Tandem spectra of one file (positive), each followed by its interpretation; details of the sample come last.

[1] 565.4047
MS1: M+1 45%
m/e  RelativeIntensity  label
81.0700  7  C6H9+
93.0701  10  C7H9+
95.0857  11  C7H11+
105.0700  11  C8H9+
107.0856  13  C8H11+
109.1013  7  C8H13+
119.0857  17  C9H11+
121.1013  19
131.0856  7  C10H11+
133.1013  15  C10H13+
135.1169  7  C10H15+
143.0860  8  C11H11+
145.1013  15  C11H13+
147.1169  6  C11H15+
157.1012  16  C12H13+
159.1169  10  C12H15+
165.0912  12  C10H13O2+
167.1068  11  C10H15O2+
169.1015  6  C13H13+
171.1170  12  C13H15+
173.1324  12  C13H17+
181.1225  7  C11H17O2+
183.1172  7  C14H15+
185.1326  9  C14H17+
195.1171  7  C15H15+
197.1326  10  C15H17+
199.1484  7  C15H19+
203.1431  6  C14H19O+
209.1327  10  C16H17+
211.1481  6  C16H19+
221.1540  18  C14H21O2+
223.1483  6  C17H19+
265.1949  5  C20H25+
473.3412  11  C33H45O2+ (loss of C7H8)
547.3939  10  C40H51O+ (loss of H2O)
565.4044  100  C40H53O2+ (precursor)
ID: Ion formula C40H53O2+; adduct and structure open. Class: Prenol lipids. It comes off at 2.4 min. Energy setting: 30.

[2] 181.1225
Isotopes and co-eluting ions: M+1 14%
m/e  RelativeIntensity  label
83.0493  22  C5H7O+ (loss of C6H10O)
95.0494  7  C6H7O+ (loss of C5H10O)
97.0650  12  C6H9O+ (loss of C5H8O)
121.1013  6
125.0599  89  C7H9O2+ (loss of C4H8)
145.1012  6  C11H13+ (loss of 2 H2O)
163.1119  100  C11H15O+ (loss of H2O)
181.1225  59  C11H17O2+ (precursor)
ID: Ion formula C11H17O2+; adduct and structure open. It comes off at 2.4 min. Energy setting: 30.

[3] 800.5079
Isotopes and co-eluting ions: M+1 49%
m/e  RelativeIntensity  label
86.0965  10  C5H12N+
125.0000  5  C2H6O4P+
184.0735  100  C5H15NO4P+
800.5042  13  C42H75NO11P+ (precursor)
ID: Ion formula C42H75NO11P+; adduct and structure open. It comes off at 2.4 min. Energy setting: 30.

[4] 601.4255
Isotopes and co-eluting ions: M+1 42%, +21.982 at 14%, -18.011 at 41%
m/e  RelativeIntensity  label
81.0700  32  C6H9+
93.0701  55  C7H9+
95.0489  20  C6H7O+
95.0857  41  C7H11+
105.0701  47  C8H9+
107.0856  69  C8H11+
109.1011  34  C8H13+
119.0857  80  C9H11+
121.1013  100
125.0962  21  C8H13O+
131.0858  31  C10H11+
133.1014  67  C10H13+
135.1172  31  C10H15+
143.0860  35  C11H11+
145.1014  78  C11H13+
147.1168  32  C11H15+
149.0965  24  C10H13O+
157.1015  61  C12H13+
159.1170  49  C12H15+
161.0963  20  C11H13O+
167.1068  99  C10H15O2+
169.1015  19  C13H13+
171.1169  42  C13H15+
173.1324  30  C13H17+
175.1487  20  C13H19+
183.1169  32  C14H15+
185.1326  30  C14H17+
195.1169  22  C15H15+
197.1324  32  C15H17+
209.1327  31  C16H17+
211.1482  24  C16H19+
221.1540  35  C14H21O2+
223.1482  25  C17H19+
233.1543  41  C15H21O2+
583.4185  21
601.4222  26  C40H57O4+ (precursor)
ID: Ion formula C40H57O4+; adduct and structure open. Class: Prenol lipids. It comes off at 2.4 min. Energy setting: 30.

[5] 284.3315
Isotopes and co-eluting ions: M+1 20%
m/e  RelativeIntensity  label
71.0796  1
71.0854  2  C5H11+
80.9479  1
85.1010  2  C6H13+
284.3314  100  C19H42N+ (precursor)
ID: Ion formula C19H42N+; adduct and structure open. Class: Organonitrogen compounds. It comes off at 2.5 min. Energy setting: 30.

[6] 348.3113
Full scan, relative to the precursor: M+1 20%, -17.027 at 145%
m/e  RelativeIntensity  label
71.0857  23  C5H11+
81.0700  13  C6H9+
83.0857  14  C6H11+
85.1014  19  C6H13+
95.0856  24  C7H11+
97.1013  9  C7H13+
109.1014  17  C8H13+
123.1173  8  C9H15+
137.1327  5  C10H17+
239.2372  42  C16H31O+
257.2470  8  C16H33O2+ (loss of C3H9NO2)
313.2740  100  C19H37O3+ (loss of H2O + NH3)
331.2830  4
ID: Lipid MG 16:0 (C19H38O4, [M+NH4]+), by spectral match. Branching and the place of the chain on the backbone are not determined. Compound class: monoacylglycerol. It comes off at 2.6 min. Energy setting: 30.

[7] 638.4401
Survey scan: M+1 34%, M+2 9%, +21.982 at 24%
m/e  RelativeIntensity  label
71.0857  5  C5H11+
81.0700  6  C6H9+
83.0857  10  C6H11+
85.1013  5  C6H13+
95.0857  8  C7H11+
97.1013  4  C7H13+
109.1013  5  C8H13+
149.1327  12  C11H17+
167.1433  9  C11H19O+
228.1961  4  C13H26NO2+
239.2372  5  C16H31O+
241.1801  15  C14H25O3+
313.2740  4  C19H37O3+
497.4204  100  C30H57O5+
ID: Ion formula C32H65NO9P+; adduct and structure open. Class: Glycerophospholipids. It comes off at 2.6 min. Energy setting: 30.

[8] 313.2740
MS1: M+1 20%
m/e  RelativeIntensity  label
71.0857  18  C5H11+
81.0700  8  C6H9+
83.0857  8  C6H11+
85.1013  15  C6H13+
89.0600  2
95.0857  13  C7H11+
97.1013  4  C7H13+
99.1167  1  C7H15+
103.0754  2  C5H11O2+
109.1013  8  C8H13+
111.1166  1  C8H15+
123.1168  4  C9H15+
125.1325  1  C9H17+
137.1326  2  C10H17+
239.2371  3  C16H31O+ (loss of C3H6O2)
257.2477  6  C16H33O2+ (loss of C3H4O)
313.2739  100  C19H37O3+ (precursor)
ID: Ion formula C19H37O3+; adduct and structure open. Class: Glycerolipids. It comes off at 2.6 min. Energy setting: 30.

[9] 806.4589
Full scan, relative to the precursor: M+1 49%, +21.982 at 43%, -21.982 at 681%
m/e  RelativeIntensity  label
120.9663  5
184.0735  5
349.1988  6  C18H30NaO5+
633.4150  6
665.4394  100  C39H62NaO7+
683.4498  11
763.4154  19  C39H65NaO11P+ (loss of C2H5N)
806.4578  45  C41H70NNaO11P+ (precursor)
ID: C41H70NNaO11P+; most likely C41H70NO11P as [M+Na]+. No structure assigned. Class: Glycerophospholipids. It comes off at 2.6 min. Energy setting: 30.
Ranked candidates for C41H70NO11P [M+Na]+: CCCCCC=CCC=CCC=CCCCCC(=O)OC(COC(=O)CC=CCC1C(O)CC(O)C1C=CC(O)CCCCC)COP(=O)(O)OCCN 0.12; CCC=CCC=CCC=CCCCCCCCC(=O)OCC(COP(=O)(O)OCCN)OC(=O)CC=CCC1C(O)CC(O)C1C=CC(O)CCCCC 0.07; other 0.81

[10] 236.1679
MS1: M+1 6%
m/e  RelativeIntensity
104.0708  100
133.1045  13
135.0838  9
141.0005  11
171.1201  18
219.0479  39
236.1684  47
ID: No annotation. It comes off at 2.7 min. Energy setting: 30.

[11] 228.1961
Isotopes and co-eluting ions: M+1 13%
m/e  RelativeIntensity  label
81.0700  41  C6H9+
83.0857  44  C6H11+
85.0649  7  C5H9O+
93.0701  10  C7H9+
95.0857  100  C7H11+
97.0649  10  C6H9O+
97.1014  31  C7H13+
105.0700  6  C8H9+
107.0859  7  C8H11+
109.1013  69  C8H13+
111.0807  11  C7H11O+
111.1170  5  C8H15+
119.0857  14  C9H11+
121.1010  6
123.0805  6  C8H11O+
123.1169  10  C9H15+
125.0961  4  C8H13O+
129.0911  5  C7H13O2+ (loss of C6H13N)
133.1013  19  C10H13+ (loss of C3H13NO2)
135.1171  6  C10H15+ (loss of C3H11NO2)
137.0963  9
147.1170  12  C11H15+ (loss of C2H11NO2)
149.1328  8  C11H17+ (loss of C2H9NO2)
151.1122  5  C10H15O+ (loss of C3H11NO)
151.1485  13  C11H19+ (loss of C2H7NO2)
175.1484  76  C13H19+ (loss of 2 H2O + NH3)
193.1589  42  C13H21O+ (loss of H2O + NH3)
211.1694  15  C13H23O2+ (loss of NH3)
228.1961  22  C13H26NO2+ (precursor)
ID: Ion formula C13H26NO2+; adduct and structure open. Class: Fatty Acyls. It comes off at 3.0 min. Energy setting: 30.

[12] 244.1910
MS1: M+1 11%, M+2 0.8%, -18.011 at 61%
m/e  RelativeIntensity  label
71.0856  8  C5H11+
79.0544  4  C6H7+
81.0700  40  C6H9+
83.0856  63  C6H11+
85.0650  6  C5H9O+
93.0701  12  C7H9+
95.0856  26  C7H11+
97.0650  11  C6H9O+
97.1013  61  C7H13+
99.0806  5  C6H11O+
100.0758  4  C5H10NO+
107.0856  23  C8H11+
109.1016  6  C8H13+
111.0807  15  C7H11O+
111.1168  11  C8H15+
121.1013  29
123.1169  7  C9H15+
125.0964  8  C8H13O+
135.1174  5  C10H15+
163.1482  100  C12H19+ (loss of CH7NO3)
181.1588  88  C12H21O+ (loss of CH5NO2)
198.1854  14  C12H24NO+ (loss of CH2O2)
209.1534  6  C13H21O2+ (loss of H2O + NH3)
226.1802  18  C13H24NO2+ (loss of H2O)
227.1639  7  C13H23O3+ (loss of NH3)
244.1913  24  C13H26NO3+ (precursor)
ID: Ion formula C13H26NO3+; adduct and structure open. It comes off at 3.0 min. Energy setting: 30.

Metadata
Organism or sample type: Arabidopsis thaliana
MS platform: Thermo Q Exactive HF hybrid Orbitrap
Material: plant tissue
Method: lipidomics, CSH C18, positive mode
Data set: Arabidopsis Nit1 knockout metabolomics
